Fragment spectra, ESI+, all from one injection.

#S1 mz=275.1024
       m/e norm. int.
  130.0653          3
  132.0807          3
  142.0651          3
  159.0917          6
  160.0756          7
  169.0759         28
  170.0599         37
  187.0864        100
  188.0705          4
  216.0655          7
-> Ion C14H15N2O4+, likely [M+H]+ of C14H14N2O4; structure open.
Fragment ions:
216.0655 = C12H10NO3+ loss of C2H5NO
188.0705 = C11H10NO2+ loss of C3H5NO2
187.0864 = C11H11N2O+ loss of C3H4O3
170.0599 = C11H8NO+
169.0759 = C11H9N2+
160.0756 = C10H10NO+
159.0917 = C10H11N2+
Candidates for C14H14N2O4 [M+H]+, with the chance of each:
CC(=O)NC(Cc1c[nH]c2ccccc(=O)c12)C(=O)O (30%)
CC(=O)NC(Cc1c(C=O)[nH]c2ccccc12)C(=O)O (in silico) (3%)
2-acetamido-3-(2-oxo-1H-quinolin-4-yl)propanoic acid, CC(=O)NC(Cc1cc(=O)[nH]c2ccccc12)C(=O)O (in silico) (3%)
something else (64%)

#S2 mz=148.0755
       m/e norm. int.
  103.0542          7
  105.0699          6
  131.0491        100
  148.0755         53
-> Ion formula C9H10NO+; adduct and structure open. Class: Cinnamic acids and derivatives.
Fragment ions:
148.0755 = C9H10NO+ (precursor)
131.0491 = C9H7O+ loss of NH3
105.0699 = C8H9+ loss of HNCO
103.0542 = C8H7+ loss of CH3NO

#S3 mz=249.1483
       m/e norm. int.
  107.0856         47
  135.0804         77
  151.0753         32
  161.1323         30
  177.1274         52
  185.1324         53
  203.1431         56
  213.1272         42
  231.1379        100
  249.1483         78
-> Ion C15H21O3+, likely [M+H]+ of C15H20O3; structure open.
Fragment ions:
249.1483 = C15H21O3+ (precursor)
231.1379 = C15H19O2+ loss of H2O
213.1272 = C15H17O+ loss of 2 H2O
203.1431 = C14H19O+ loss of CH2O2
185.1324 = C14H17+ loss of CH2O2 + H2O
177.1274 = C12H17O+ loss of C3H4O2
161.1323 = C12H17+ loss of C3H4O3
151.0753 = C9H11O2+ loss of C6H10O
135.0804 = C9H11O+
107.0856 = C8H11+
Candidates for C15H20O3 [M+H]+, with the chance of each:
Rupestonic acid, C=C(C(=O)O)C1CCC(C)C2CC(=O)C(C)=C2C1 (47%)
2-oxoeremophila-1(10),11(13)-dien-12-oic acid, C=C(C(=O)O)C1CCC2=CC(=O)CC(C)C2(C)C1 (10%)
C=C(C(=O)O)C1CCCC2(C)CC(=O)C(C)=C2C1 (8%)
Pterodonoic acid, C=C(C(=O)O)C1CCC2(C)CCC(=O)C(C)=C2C1 (6%)
something else (29%)

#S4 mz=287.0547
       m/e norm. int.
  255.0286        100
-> Ion formula C15H11O6+; adduct and structure open.

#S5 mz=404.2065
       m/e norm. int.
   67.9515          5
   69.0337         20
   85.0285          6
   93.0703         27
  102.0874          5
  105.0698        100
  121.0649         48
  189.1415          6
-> Ion C22H30NO6+, likely [M+NH4]+ of C22H26O6; structure open.
Fragment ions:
121.0649 = C8H9O+
105.0698 = C8H9+
93.0703 = C7H9+
85.0285 = C4H5O2+
69.0337 = C4H5O+
Candidates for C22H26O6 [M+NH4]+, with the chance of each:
Cc1ccc(C2OC3COC(c4ccc(C)cc4)OC3C(C(O)CO)O2)cc1 (47%)
Cc1ccc(C2OCC(C(O)C(O)C3COC(c4ccc(C)cc4)O3)O2)cc1 (9%)
Cc1ccccc1C1OC2COC(c3ccccc3C)OC2C(C(O)CO)O1 (4%)
Cc1ccc(C2OCC(C3OC(c4ccc(C)cc4)OC3C(O)CO)O2)cc1 (3%)
something else (37%)

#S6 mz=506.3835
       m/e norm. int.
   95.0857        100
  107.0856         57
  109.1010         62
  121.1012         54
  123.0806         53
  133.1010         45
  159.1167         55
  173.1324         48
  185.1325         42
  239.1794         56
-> Ion C30H52NO5+, likely [M+NH4]+ of C30H48O5; structure open.
Fragment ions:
239.1794 = C18H23+
185.1325 = C14H17+
173.1324 = C13H17+
159.1167 = C12H15+
133.1010 = C10H13+
123.0806 = C8H11O+
121.1012 = C9H13+
109.1010 = C8H13+
107.0856 = C8H11+
95.0857 = C7H11+
Candidates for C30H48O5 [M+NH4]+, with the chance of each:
CC1CC2OC3(OC2C(C)(C)O)C1C1(C)CCC24CC25CCC(O)C(C)(C)C5CCC4C1(C)C3O (9%)
CC1CC2OC3(OC(C)(C)C2O)C1C1(C)CCC24CC25CCC(O)C(C)(C)C5CCC4C1(C)C3O (5%)
CC1CC(C2OC2(C)C)OC2(O)C1C1(C)CCC34CC35CCC(O)C(C)(C)C5CCC4C1(C)C2O (4%)
CC1CC(C(O)C(C)(C)O)OC2C(=O)C3(C)C4CCC5C(C)(C)C(O)CCC56CC46CCC3(C)C12 (3%)
something else (79%)

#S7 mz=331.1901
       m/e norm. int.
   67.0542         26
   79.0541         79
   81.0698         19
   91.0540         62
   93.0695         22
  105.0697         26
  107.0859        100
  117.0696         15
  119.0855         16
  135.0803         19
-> Ion formula C20H27O4+; adduct and structure open.
Fragment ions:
135.0803 = C9H11O+
119.0855 = C9H11+
117.0696 = C9H9+
107.0859 = C8H11+
105.0697 = C8H9+
93.0695 = C7H9+
91.0540 = C7H7+
81.0698 = C6H9+
79.0541 = C6H7+
67.0542 = C5H7+
